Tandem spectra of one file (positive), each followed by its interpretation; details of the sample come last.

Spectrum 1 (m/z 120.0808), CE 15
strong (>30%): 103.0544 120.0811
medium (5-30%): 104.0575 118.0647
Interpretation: Composition C8H10N+; not identified further. Estimated probability 1.00. Retention 394 s.
Peak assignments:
  120.0811 = C8H10N+ precursor
  103.0544 = C8H7+

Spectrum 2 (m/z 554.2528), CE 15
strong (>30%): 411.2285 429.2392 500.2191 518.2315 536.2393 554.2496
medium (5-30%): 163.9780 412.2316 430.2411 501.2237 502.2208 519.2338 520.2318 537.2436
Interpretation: Best formula C27H32FN7O5 as [M+H]+; not identified further. Retention 172 s.
Peak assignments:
  554.2496 = C27H33FN7O5+ precursor
  536.2393 = C27H31FN7O4+
  520.2318 = C26H30N7O5+
  518.2315 = C27H29FN7O3+
  500.2191 = C27H27FN7O2+

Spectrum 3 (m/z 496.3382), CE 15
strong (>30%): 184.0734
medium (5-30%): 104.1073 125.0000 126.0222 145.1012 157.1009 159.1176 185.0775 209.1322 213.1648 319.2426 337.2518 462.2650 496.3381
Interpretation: lysophosphatidylcholine; LPC 16:0; C24H50NO7P; [M+H]+. Retention 163 s.
Peak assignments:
  496.3381 = C24H51NO7P+ precursor
  337.2518 = C17H38O4P+
  213.1648 = C16H21+
  209.1322 = C16H17+
  184.0734 = C5H15NO4P+
  159.1176 = C12H15+
  157.1009 = C12H13+
  145.1012 = C11H13+
  125.0000 = C2H6O4P+
  104.1073 = C5H14NO+

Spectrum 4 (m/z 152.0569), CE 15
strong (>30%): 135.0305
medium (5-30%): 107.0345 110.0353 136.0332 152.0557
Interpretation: Composition C5H6N5O+; not identified further. Estimated probability 1.00. Retention 441 s.
Peak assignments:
  152.0557 = C5H6N5O+ precursor
  135.0305 = C5H3N4O+
  110.0353 = C4H4N3O+
  107.0345 = C4H3N4+

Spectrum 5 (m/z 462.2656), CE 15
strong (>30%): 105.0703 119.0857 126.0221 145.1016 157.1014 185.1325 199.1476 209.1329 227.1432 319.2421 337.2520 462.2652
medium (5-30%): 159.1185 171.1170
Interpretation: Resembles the [M+H]+ spectrum of FA 22:6 amide of taurine (m/z 436.2516); the precursor differs by +C2H2. Likely C26H39NO4S, observed as [M+H]+. The formula is firmer than the structure. Retention 392 s.
Peak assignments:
  462.2652 = C26H40NO4S+ precursor
  337.2520 = C24H33O+
  319.2421 = C24H31+
  209.1329 = C16H17+
  199.1476 = C15H19+
  185.1325 = C14H17+
  171.1170 = C13H15+
  157.1014 = C12H13+
  145.1016 = C11H13+
  126.0221 = C2H8NO3S+
  119.0857 = C9H11+
  105.0703 = C8H9+

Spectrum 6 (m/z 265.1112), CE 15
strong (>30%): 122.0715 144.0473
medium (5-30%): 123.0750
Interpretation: Composition C12H17N4OS+; not identified further. Likely class: Diazines. Estimated probability 1.00. Retention 488 s.
Peak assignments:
  144.0473 = C6H10NOS+
  122.0715 = C6H8N3+

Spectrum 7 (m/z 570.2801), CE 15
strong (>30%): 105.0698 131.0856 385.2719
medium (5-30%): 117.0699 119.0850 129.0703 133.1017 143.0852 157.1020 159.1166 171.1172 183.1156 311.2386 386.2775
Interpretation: Tentative: LPS 22:6 (C28H44NO9P, [M+H]+). Belongs to lysophosphatidylserine. Retention 371 s.
Peak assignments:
  311.2386 = C22H31O+
  171.1172 = C13H15+
  159.1166 = C12H15+
  157.1020 = C12H13+
  143.0852 = C11H11+
  133.1017 = C10H13+
  131.0856 = C10H11+
  129.0703 = C10H9+
  119.0850 = C9H11+
  117.0699 = C9H9+
  105.0698 = C8H9+

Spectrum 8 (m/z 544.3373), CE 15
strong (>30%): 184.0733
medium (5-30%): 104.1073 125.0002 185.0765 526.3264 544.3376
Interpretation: Lipid LPC 20:4 (C28H50NO7P, [M+H]+); chains and positions are not fixed. Estimated probability 0.90. Retention 202 s.
Peak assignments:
  544.3376 = C28H51NO7P+ precursor
  184.0733 = C5H15NO4P+
  125.0002 = C2H6O4P+
  104.1073 = C5H14NO+

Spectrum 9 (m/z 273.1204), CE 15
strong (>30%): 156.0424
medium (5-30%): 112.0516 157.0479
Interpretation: Composition C10H22KN2O4+; not identified further. This ion alone may not settle the call. Estimated probability 0.95. Retention 447 s.
Peak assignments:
  156.0424 = C5H11KNO2+
  112.0516 = C4H11KN+

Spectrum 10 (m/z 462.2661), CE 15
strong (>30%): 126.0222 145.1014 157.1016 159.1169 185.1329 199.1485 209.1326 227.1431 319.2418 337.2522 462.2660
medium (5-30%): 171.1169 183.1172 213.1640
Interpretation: Level 3: related to the [M+H-2H2O]+ ion of Taurodeoxycholic acid, CC(CCC(=O)NCCS(=O)(=O)O)C1CCC2C3CCC4CC(O)CCC4(C)C3CC(O)C12C, with -H2 (-2.0157 Da). That gives C26H40NO4S+. The link is tentative. Retention 252 s.
Peak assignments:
  462.2660 = C26H40NO4S+ precursor
  337.2522 = C24H33O+
  319.2418 = C24H31+
  227.1431 = C16H19O+
  213.1640 = C16H21+
  209.1326 = C16H17+
  199.1485 = C15H19+
  185.1329 = C14H17+
  183.1172 = C14H15+
  171.1169 = C13H15+
  159.1169 = C12H15+
  157.1016 = C12H13+
  145.1014 = C11H13+
  126.0222 = C2H8NO3S+

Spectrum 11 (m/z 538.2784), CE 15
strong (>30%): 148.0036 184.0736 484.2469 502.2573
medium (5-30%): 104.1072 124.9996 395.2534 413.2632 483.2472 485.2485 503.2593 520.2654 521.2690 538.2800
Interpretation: C26H45NO7S, [M+Na]+: Taurocholic acid or an isomer (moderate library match). CC(CCC(=O)NCCS(=O)(=O)O)C1CCC2C3C(O)CC4CC(O)CCC4(C)C3CC(O)C12C. (Lipids and lipid-like molecules > Steroids and steroid derivatives). Retention 206 s.

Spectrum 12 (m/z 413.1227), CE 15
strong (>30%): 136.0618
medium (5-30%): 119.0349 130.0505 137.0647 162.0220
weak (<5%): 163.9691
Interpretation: C15H21N6O6S+; most likely C15H20N6O6S as [M+H]+. No structure assigned. Likely class: 5'-deoxyribonucleosides. Estimated probability 0.98. Retention 517 s.
Ranked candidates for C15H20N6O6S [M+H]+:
  0.22 CC(=O)NC(CSCC1OC(n2cnc3c(N)ncnc32)C(O)C1O)C(=O)O (in silico)
  0.78 not listed
Peak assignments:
  162.0220 = C5H8NO3S+
  136.0618 = C5H6N5+
  130.0505 = C5H8NO3+

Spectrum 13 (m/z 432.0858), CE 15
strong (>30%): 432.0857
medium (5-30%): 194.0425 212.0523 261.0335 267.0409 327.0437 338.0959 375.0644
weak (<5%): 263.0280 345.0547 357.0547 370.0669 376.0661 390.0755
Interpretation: C14H23N3NaO7S2+; most likely C14H23N3O7S2 as [M+Na]+. No structure assigned. Estimated probability 0.93. Retention 531 s.
Ranked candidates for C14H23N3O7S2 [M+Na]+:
  0.20 CCSSCC(NC(=O)CCC(NC(C)=O)C(=O)O)C(=O)NCC(=O)O (in silico)
  0.80 not listed
Peak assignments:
  432.0857 = C14H23N3NaO7S2+ precursor
  390.0755 = C12H21N3NaO6S2+
  375.0644 = C12H20N2NaO6S2+
  370.0669 = C12H17N3NaO7S+
  357.0547 = C12H18N2NaO5S2+
  345.0547 = C11H18N2NaO5S2+
  327.0437 = C11H16N2NaO4S2+
  267.0409 = C9H12N2NaO4S+

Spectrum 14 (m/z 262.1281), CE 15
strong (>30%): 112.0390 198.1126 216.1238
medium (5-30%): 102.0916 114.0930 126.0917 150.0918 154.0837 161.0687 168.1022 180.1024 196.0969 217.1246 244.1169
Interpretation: Composition C11H20NO6+; not identified further. Likely class: Carboxylic acids and derivatives. Estimated probability 0.99. Retention 525 s.
Peak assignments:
  244.1169 = C11H18NO5+
  216.1238 = C10H18NO4+
  198.1126 = C10H16NO3+
  196.0969 = C10H14NO3+
  180.1024 = C10H14NO2+
  168.1022 = C9H14NO2+
  150.0918 = C9H12NO+
  126.0917 = C7H12NO+
  112.0390 = C5H6NO2+
  102.0916 = C5H12NO+

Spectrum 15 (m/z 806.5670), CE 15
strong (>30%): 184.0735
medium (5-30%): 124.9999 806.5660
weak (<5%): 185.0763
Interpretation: C46H81NO8P+; most likely C46H80NO8P as [M+H]+. No structure assigned. Likely class: Glycerophospholipids. Estimated probability 0.94. Retention 172 s.
Peak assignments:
  806.5660 = C46H81NO8P+ precursor
  184.0735 = C5H15NO4P+
  124.9999 = C2H6O4P+

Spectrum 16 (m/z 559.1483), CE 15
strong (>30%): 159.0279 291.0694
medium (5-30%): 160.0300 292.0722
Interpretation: Composition C20H24N8NaO10+; not identified further. Likely class: Purine nucleosides. Estimated probability 0.99. Retention 379 s.

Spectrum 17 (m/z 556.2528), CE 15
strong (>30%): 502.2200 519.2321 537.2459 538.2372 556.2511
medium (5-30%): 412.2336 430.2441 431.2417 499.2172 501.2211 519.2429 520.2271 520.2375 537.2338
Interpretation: Unassigned. Retention 191 s.

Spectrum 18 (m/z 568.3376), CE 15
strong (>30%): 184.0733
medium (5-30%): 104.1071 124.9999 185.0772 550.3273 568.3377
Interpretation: LPC 22:6, C30H50NO7P, [M+H]+; lysophosphatidylcholine by its class-specific fragments. Retention 197 s.
Peak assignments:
  568.3377 = C30H51NO7P+ precursor
  550.3273 = C30H49NO6P+
  184.0733 = C5H15NO4P+
  124.9999 = C2H6O4P+
  104.1071 = C5H14NO+

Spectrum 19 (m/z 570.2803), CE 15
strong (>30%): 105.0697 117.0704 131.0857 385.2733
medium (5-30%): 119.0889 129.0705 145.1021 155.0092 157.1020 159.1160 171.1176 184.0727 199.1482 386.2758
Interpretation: [M+H]+ of C28H44NO9P. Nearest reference: LPS 22:6; the fit is partial. Class: lysophosphatidylserine. Retention 291 s.
Peak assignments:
  199.1482 = C15H19+
  171.1176 = C13H15+
  159.1160 = C12H15+
  157.1020 = C12H13+
  145.1021 = C11H13+
  131.0857 = C10H11+
  129.0705 = C10H9+
  117.0704 = C9H9+
  105.0697 = C8H9+

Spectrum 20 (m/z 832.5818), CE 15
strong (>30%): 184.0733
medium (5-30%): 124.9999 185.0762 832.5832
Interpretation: Fragments are those of a phosphatidylcholine. Mass fits PC 40:7, C48H82NO8P, as [M+H]+. Retention 170 s.
Peak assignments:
  832.5832 = C48H83NO8P+ precursor
  184.0733 = C5H15NO4P+
  124.9999 = C2H6O4P+

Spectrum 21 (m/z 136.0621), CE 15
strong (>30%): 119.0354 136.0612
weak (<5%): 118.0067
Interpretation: Composition C5H6N5+; not identified further. Likely class: Imidazopyrimidines. Estimated probability 0.98. Retention 243 s.
Peak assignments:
  136.0612 = C5H6N5+ precursor
  119.0354 = C5H3N4+

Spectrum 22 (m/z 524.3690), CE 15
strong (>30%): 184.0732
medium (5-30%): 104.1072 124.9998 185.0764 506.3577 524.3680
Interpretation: Lipid: LPC 18:0 (C26H54NO7P, [M+H]+). Branching and the place of the chain on the backbone are not determined. Retention 197 s.
Peak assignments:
  524.3680 = C26H55NO7P+ precursor
  184.0732 = C5H15NO4P+
  124.9998 = C2H6O4P+
  104.1072 = C5H14NO+

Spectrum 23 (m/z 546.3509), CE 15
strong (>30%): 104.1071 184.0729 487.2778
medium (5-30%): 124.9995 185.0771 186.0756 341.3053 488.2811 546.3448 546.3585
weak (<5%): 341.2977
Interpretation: Composition C26H54NNaO7P+; not identified further. Estimated probability 0.98. Retention 246 s.
Peak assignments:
  546.3585 = C26H54NNaO7P+ precursor
  487.2778 = C23H45NaO7P+
  341.3053 = C21H41O3+
  104.1071 = C5H14NO+

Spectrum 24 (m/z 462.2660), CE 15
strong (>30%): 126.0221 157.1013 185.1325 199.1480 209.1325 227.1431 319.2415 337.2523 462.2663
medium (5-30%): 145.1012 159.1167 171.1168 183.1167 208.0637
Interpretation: Level 3: related to the [M+H-2H2O]+ ion of Taurodeoxycholic acid, CC(CCC(=O)NCCS(=O)(=O)O)C1CCC2C3CCC4CC(O)CCC4(C)C3CC(O)C12C, with -H2 (-2.0157 Da). That gives C26H40NO4S+. The scaffold is a hypothesis. Retention 167 s.
Peak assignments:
  462.2663 = C26H40NO4S+ precursor
  337.2523 = C24H33O+
  319.2415 = C24H31+
  227.1431 = C16H19O+
  209.1325 = C16H17+
  208.0637 = C7H14NO4S+
  199.1480 = C15H19+
  185.1325 = C14H17+
  183.1167 = C14H15+
  171.1168 = C13H15+
  159.1167 = C12H15+
  157.1013 = C12H13+
  145.1012 = C11H13+
  126.0221 = C2H8NO3S+

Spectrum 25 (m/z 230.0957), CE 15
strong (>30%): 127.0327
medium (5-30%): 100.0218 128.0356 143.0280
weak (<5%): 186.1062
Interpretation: Composition C9H16N3O2S+; not identified further. Likely class: Carboxylic acids and derivatives. Estimated probability 0.92. Retention 535 s.
Peak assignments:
  186.1062 = C8H16N3S+
  143.0280 = C5H7N2OS+
  127.0327 = C5H7N2S+
  100.0218 = C4H6NS+

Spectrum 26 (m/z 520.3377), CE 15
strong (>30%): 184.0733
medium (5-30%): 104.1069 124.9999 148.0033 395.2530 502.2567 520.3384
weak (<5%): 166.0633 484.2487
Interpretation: Level 3: LPC 18:2 | C26H50NO7P | [M+H]+. Retention 165 s.
Peak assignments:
  520.3384 = C26H51NO7P+ precursor
  184.0733 = C5H15NO4P+
  166.0633 = C5H13NO3P+
  124.9999 = C2H6O4P+
  104.1069 = C5H14NO+

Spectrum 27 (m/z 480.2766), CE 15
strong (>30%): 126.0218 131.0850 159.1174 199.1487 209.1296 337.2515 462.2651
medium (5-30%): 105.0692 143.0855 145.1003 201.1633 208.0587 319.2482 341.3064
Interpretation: Taurocholic acid, CC(CCC(=O)NCCS(=O)(=O)O)C1CCC2C3C(O)CC4CC(O)CCC4(C)C3CC(O)C12C or a close isomer (C26H45NO7S, [M+H-2H2O]+). Likely class: Steroids and steroid derivatives. Estimated probability 0.93. Retention 407 s.
Ranked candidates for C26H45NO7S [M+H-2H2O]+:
  0.46 Taurocholic acid, CC(CCC(=O)NCCS(=O)(=O)O)C1CCC2C3C(O)CC4CC(O)CCC4(C)C3CC(O)C12C
  0.04 taurohyocholic acid, CC(CCC(=O)NCCS(=O)(=O)O)C1CCC2C3C(O)C(O)C4CC(O)CCC4(C)C3CCC12C
  0.50 not listed
Peak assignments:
  462.2651 = C26H40NO4S+
  337.2515 = C24H33O+
  319.2482 = C17H35O5+
  201.1633 = C15H21+
  199.1487 = C15H19+
  159.1174 = C12H15+
  145.1003 = C11H13+
  143.0855 = C11H11+
  131.0850 = C10H11+
  126.0218 = C2H8NO3S+
  105.0692 = C8H9+

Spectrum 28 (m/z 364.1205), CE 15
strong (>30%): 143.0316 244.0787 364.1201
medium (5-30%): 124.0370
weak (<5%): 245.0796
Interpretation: C12H23NNaO10+; most likely C12H23NO10 as [M+Na]+. No structure assigned. Estimated probability 0.98. Retention 527 s.
Peak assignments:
  364.1201 = C12H23NNaO10+ precursor
  244.0787 = C8H15NNaO6+
  143.0316 = C4H8NaO4+
  124.0370 = C4H7NNaO2+

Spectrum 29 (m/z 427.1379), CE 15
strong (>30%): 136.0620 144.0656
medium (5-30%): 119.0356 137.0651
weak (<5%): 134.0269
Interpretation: C16H23N6O6S+; most likely C16H22N6O6S as [M+H]+. No structure assigned. Likely class: 5'-deoxyribonucleosides. Estimated probability 0.98. Retention 513 s.
Ranked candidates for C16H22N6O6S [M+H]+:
  0.21 CC(=O)NC(CCSCC1OC(n2cnc3c(N)ncnc32)C(O)C1O)C(=O)O (in silico)
  0.79 not listed
Peak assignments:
  144.0656 = C6H10NO3+
  136.0620 = C5H6N5+
  134.0269 = C4H8NO2S+
  119.0356 = C5H3N4+

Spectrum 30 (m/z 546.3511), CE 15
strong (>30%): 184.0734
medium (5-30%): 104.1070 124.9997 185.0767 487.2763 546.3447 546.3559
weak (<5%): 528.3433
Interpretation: [M+H]+ of LPC 20:3, C28H52NO7P (rule-based lipid annotation). Retention 211 s.
Peak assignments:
  546.3559 = C28H53NO7P+ precursor
  528.3433 = C28H51NO6P+
  184.0734 = C5H15NO4P+
  124.9997 = C2H6O4P+
  104.1070 = C5H14NO+

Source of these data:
MS platform: Waters SYNAPT G2-S
